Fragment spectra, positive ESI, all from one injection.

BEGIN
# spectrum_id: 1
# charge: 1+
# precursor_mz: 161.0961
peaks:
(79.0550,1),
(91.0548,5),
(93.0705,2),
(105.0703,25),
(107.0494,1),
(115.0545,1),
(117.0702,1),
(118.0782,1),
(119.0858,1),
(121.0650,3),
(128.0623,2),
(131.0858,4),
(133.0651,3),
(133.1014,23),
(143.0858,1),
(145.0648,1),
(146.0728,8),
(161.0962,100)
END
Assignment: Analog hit: 4-Phenyl-3-buten-2-one | CC(=O)C=Cc1ccccc1 | [M+H]+ | delta +14.0157 | +CH2. Likely C11H12O, observed as [M+H]+. Suggests one more CH2 (methylated form or homolog). The formula is firmer than the structure. Eluted at 10.3 min.

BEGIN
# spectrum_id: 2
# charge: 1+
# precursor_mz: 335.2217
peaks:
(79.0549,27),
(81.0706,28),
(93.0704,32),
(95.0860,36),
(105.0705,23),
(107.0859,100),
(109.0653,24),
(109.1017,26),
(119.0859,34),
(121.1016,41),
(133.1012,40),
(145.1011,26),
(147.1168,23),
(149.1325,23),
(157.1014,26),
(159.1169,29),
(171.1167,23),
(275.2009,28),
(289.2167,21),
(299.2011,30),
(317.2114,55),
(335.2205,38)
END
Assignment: C20H31O4+; most likely C20H30O4 as [M+H]+. No structure assigned. Estimated probability 0.73. Eluted at 10.2 min.

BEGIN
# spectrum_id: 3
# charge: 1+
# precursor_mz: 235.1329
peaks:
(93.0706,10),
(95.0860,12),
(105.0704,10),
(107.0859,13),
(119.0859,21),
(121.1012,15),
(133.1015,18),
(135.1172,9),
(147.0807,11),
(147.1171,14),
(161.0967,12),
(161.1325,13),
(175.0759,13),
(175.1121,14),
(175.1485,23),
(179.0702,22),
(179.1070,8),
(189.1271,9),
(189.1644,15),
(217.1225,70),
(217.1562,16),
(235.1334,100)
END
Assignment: C14H19O3+; most likely C14H18O3 as [M+H]+. No structure assigned. Estimated probability 0.72. Eluted at 10.1 min.

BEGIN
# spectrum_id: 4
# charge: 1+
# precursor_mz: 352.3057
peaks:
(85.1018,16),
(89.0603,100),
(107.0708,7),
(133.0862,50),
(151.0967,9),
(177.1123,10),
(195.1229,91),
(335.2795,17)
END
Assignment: C18H42NO5+; most likely C18H38O5 as [M+NH4]+. No structure assigned. Class: Organooxygen compounds. Estimated probability 0.98. Eluted at 10.3 min.
Structure candidates for C18H38O5 [M+NH4]+, most likely first: 2-[2-[2-(2-decoxyethoxy)ethoxy]ethoxy]ethanol, CCCCCCCCCCOCCOCCOCCOCCO 0.37 | 2-[2-[2-[2-(8-methylnonoxy)ethoxy]ethoxy]ethoxy]ethanol, CC(C)CCCCCCCOCCOCCOCCOCCO 0.05 | something else 0.58

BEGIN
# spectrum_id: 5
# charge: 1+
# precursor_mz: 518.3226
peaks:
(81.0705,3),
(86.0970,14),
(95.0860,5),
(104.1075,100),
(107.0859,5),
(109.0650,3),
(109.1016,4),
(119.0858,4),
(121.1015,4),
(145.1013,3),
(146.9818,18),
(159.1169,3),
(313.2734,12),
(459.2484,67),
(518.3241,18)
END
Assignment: Level 3: C24H50NO7P | [M+Na]+ | LPC 16:0 or isomer. (lysophosphatidylcholine). Eluted at 10.2 min.

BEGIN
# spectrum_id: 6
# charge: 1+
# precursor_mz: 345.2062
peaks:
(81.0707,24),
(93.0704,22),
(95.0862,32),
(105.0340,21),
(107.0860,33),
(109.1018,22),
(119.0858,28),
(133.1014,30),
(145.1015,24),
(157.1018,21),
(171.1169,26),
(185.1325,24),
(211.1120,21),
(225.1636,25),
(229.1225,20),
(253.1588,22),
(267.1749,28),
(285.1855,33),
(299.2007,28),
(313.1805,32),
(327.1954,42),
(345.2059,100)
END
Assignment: Ion formula C21H29O4+; adduct and structure open. Estimated probability 1.00. Eluted at 10.2 min.

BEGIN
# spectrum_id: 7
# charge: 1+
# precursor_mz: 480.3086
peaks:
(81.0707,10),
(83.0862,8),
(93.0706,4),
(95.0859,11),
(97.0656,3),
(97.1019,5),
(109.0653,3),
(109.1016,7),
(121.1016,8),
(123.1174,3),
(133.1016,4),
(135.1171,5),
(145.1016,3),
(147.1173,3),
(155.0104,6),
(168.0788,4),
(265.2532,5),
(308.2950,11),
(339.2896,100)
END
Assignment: lysophosphatidylethanolamine; LPE 18:1; C23H46NO7P; [M+H]+. Eluted at 10.3 min.

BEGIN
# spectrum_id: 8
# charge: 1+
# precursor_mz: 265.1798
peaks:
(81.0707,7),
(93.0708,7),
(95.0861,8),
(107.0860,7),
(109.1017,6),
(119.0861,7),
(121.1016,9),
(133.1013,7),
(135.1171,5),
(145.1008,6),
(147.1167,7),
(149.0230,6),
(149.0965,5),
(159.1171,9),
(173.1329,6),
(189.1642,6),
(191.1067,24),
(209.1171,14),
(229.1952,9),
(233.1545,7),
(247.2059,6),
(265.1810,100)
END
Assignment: Ion formula C16H25O3+; adduct and structure open. Estimated probability 1.00. Eluted at 10.3 min.

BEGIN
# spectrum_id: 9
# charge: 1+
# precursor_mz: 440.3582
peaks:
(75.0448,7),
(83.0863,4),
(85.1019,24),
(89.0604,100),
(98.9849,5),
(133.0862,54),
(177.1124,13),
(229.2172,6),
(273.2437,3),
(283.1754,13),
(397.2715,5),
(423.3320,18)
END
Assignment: C22H50NO7+; most likely C22H46O7 as [M+NH4]+. No structure assigned. Estimated probability 0.97. Eluted at 10.3 min.
Structure candidates for C22H46O7 [M+NH4]+, most likely first: CCCCCCCCCCOCCOCCOCCOCCOCCOCCO 0.45 | CC(C)CCCCCCCOCCOCCOCCOCCOCCOCCO 0.06 | something else 0.49

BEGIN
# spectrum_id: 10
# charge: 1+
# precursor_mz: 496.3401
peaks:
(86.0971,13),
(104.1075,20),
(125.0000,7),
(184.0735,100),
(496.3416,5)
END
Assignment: lysophosphatidylcholine; LPC 16:0; C24H50NO7P; [M+H]+. Eluted at 10.2 min.

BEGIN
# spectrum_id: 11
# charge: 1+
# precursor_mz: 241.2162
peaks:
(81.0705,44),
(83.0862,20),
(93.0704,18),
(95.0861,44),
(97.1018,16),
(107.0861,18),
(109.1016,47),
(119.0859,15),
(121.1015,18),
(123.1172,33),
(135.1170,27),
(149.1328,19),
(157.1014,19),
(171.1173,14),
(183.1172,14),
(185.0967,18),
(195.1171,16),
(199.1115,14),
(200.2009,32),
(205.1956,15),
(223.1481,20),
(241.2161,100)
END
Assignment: Ion formula C15H29O2+; adduct and structure open. Estimated probability 0.99. Eluted at 10.3 min.
Structure candidates for C15H28O2 [M+H]+, most likely first: CC(C)(O)C1CCC2(C)CCCC(C)(O)C2C1 0.07 | Investienol, CC(CO)C1CCC(C)(O)C2CCC(C)C2C1 0.06 | CC1CCC(C)(O)C2CC(C(C)(C)O)CCC12 0.06 | CC1CCCC2(C)CCC(C(C)(C)O)C2C1O 0.05 | something else 0.76

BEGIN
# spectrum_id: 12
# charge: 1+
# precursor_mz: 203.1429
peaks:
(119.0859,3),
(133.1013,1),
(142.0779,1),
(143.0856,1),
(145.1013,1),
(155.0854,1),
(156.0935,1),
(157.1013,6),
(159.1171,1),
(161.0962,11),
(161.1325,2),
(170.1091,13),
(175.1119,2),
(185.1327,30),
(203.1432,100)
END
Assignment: Ion formula C14H19O+; adduct and structure open. Estimated probability 1.00. Eluted at 10.4 min.

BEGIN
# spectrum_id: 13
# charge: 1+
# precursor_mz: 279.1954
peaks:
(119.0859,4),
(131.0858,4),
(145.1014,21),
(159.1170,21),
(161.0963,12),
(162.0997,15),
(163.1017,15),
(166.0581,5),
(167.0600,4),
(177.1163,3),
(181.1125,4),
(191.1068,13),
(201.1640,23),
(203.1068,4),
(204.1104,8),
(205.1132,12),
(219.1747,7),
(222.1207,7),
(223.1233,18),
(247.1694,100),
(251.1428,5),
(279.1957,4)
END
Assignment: Ion formula C17H27O3+; adduct and structure open. Estimated probability 1.00. Eluted at 10.3 min.

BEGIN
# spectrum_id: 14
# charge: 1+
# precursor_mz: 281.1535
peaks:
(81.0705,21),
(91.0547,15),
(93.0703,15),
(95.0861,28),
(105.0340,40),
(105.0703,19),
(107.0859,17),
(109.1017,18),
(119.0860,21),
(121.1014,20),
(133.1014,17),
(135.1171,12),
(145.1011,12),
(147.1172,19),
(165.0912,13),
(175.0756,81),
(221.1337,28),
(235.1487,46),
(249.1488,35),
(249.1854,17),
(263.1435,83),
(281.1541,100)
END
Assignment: Ion formula C19H21O2+; adduct and structure open. Estimated probability 0.99. Eluted at 10.3 min.

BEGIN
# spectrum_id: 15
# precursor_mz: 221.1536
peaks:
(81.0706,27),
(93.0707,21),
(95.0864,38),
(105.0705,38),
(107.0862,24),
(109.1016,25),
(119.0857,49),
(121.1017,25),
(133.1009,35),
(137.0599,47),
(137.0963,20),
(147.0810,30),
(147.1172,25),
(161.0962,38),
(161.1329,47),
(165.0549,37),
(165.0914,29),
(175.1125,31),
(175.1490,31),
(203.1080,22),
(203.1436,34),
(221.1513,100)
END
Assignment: Unassigned. Eluted at 10.2 min.

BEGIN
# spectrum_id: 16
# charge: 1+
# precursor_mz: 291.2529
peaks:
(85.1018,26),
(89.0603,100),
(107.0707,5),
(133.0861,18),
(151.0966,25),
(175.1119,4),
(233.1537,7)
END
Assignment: C16H35O4+; most likely C16H34O4 as [M+H]+. No structure assigned. Class: Organooxygen compounds. Estimated probability 0.99. Eluted at 10.3 min.
Structure candidates for C16H34O4 [M+H]+, most likely first: 2-[2-(2-decoxyethoxy)ethoxy]ethanol, CCCCCCCCCCOCCOCCOCCO 0.30 | 2-[2-[2-(8-methylnonoxy)ethoxy]ethoxy]ethanol, CC(C)CCCCCCCOCCOCCOCCO 0.16 | 2-[2-[2-(7-methylnonoxy)ethoxy]ethoxy]ethanol, CCC(C)CCCCCCOCCOCCOCCO 0.06 | 2-[2-[2-(3-methylnonoxy)ethoxy]ethoxy]ethanol, CCCCCCC(C)CCOCCOCCOCCO 0.06 | something else 0.42

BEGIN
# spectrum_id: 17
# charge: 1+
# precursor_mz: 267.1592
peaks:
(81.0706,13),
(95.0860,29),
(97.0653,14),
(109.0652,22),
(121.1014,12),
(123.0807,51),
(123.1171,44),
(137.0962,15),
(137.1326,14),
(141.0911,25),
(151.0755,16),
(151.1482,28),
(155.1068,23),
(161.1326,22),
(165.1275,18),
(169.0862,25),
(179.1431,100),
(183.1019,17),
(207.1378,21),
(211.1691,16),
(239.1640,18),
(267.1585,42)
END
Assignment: Ion formula C15H23O4+; adduct and structure open. Estimated probability 1.00. Eluted at 10.1 min.

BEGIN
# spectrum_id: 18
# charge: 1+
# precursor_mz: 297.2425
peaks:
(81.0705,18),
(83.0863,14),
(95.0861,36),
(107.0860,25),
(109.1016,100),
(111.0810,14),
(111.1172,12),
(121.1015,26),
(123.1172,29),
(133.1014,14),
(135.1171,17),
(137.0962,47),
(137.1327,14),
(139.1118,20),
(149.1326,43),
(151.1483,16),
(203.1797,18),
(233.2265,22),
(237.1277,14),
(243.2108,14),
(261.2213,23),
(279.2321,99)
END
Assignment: C18H33O3+; most likely C18H32O3 as [M+H]+. No structure assigned. Estimated probability 0.76. Eluted at 10.2 min.

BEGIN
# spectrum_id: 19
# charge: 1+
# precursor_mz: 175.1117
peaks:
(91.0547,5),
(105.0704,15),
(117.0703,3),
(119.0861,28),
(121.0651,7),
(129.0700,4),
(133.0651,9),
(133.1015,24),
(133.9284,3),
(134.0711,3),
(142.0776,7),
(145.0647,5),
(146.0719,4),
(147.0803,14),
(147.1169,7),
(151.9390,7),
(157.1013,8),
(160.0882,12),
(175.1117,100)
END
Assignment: Ion formula C12H15O+; adduct and structure open. Estimated probability 1.00. Eluted at 10.4 min.

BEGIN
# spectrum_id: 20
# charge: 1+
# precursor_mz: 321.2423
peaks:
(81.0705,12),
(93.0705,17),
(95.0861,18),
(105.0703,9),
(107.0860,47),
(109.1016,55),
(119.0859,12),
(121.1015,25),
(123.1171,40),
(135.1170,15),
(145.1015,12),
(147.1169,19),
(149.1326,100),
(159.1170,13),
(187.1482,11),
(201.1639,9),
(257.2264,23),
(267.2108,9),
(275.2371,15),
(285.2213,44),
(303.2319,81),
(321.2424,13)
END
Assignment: Ion formula C20H33O3+; adduct and structure open. Estimated probability 1.00. Eluted at 10.2 min.

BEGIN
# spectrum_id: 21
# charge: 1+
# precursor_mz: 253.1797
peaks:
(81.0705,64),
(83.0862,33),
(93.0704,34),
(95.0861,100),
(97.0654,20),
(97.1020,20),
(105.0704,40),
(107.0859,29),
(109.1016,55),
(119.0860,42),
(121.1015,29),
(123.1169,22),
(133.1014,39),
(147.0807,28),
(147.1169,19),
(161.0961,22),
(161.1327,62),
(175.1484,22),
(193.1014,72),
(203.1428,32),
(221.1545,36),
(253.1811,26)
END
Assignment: Ion formula C15H25O3+; adduct and structure open. Estimated probability 1.00. Eluted at 10.2 min.

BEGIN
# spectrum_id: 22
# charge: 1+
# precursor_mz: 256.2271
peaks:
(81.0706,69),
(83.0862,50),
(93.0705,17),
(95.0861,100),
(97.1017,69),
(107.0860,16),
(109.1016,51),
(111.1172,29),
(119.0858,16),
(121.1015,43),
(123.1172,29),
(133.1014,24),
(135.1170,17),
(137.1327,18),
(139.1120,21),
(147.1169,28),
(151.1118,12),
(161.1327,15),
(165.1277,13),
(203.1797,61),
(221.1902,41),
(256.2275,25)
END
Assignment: Ion formula C15H30NO2+; adduct and structure open. Estimated probability 0.99. Eluted at 10.2 min.

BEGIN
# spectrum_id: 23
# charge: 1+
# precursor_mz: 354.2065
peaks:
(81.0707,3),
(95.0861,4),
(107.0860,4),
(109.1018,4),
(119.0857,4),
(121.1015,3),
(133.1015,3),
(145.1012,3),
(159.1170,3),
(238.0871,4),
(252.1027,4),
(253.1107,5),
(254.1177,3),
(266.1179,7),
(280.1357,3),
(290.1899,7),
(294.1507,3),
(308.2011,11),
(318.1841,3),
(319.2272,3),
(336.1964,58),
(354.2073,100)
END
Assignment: Ion formula C22H28NO3+; adduct and structure open. Estimated probability 1.00. Eluted at 10.2 min.

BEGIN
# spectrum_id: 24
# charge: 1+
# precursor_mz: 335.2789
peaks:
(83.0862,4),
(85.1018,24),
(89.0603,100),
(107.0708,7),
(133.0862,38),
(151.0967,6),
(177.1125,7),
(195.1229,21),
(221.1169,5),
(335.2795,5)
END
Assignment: C18H39O5+; most likely C18H38O5 as [M+H]+. No structure assigned. Class: Organooxygen compounds. Estimated probability 0.99. Eluted at 10.4 min.
Structure candidates for C18H38O5 [M+H]+, most likely first: 2-[2-[2-(2-decoxyethoxy)ethoxy]ethoxy]ethanol, CCCCCCCCCCOCCOCCOCCOCCO 0.30 | 2-[2-[2-[2-(3-methylnonoxy)ethoxy]ethoxy]ethoxy]ethanol, CCCCCCC(C)CCOCCOCCOCCOCCO 0.07 | 2-[2-[2-[2-(8-methylnonoxy)ethoxy]ethoxy]ethoxy]ethanol, CC(C)CCCCCCCOCCOCCOCCOCCO 0.06 | 2-[2-[2-[2-(7-methylnonoxy)ethoxy]ethoxy]ethoxy]ethanol, CCC(C)CCCCCCOCCOCCOCCOCCO 0.03 | something else 0.54

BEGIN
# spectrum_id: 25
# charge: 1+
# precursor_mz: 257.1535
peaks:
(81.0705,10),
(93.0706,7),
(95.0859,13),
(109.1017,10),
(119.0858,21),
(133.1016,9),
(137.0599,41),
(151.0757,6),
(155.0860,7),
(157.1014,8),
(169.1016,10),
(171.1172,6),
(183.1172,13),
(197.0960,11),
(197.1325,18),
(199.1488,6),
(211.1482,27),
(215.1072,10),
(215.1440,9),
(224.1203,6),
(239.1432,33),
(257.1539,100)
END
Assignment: Ion formula C17H21O2+; adduct and structure open. Estimated probability 0.99. Eluted at 10.3 min.

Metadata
Source given for the study: environmental samples
Acquired on: Q Exactive
Preparation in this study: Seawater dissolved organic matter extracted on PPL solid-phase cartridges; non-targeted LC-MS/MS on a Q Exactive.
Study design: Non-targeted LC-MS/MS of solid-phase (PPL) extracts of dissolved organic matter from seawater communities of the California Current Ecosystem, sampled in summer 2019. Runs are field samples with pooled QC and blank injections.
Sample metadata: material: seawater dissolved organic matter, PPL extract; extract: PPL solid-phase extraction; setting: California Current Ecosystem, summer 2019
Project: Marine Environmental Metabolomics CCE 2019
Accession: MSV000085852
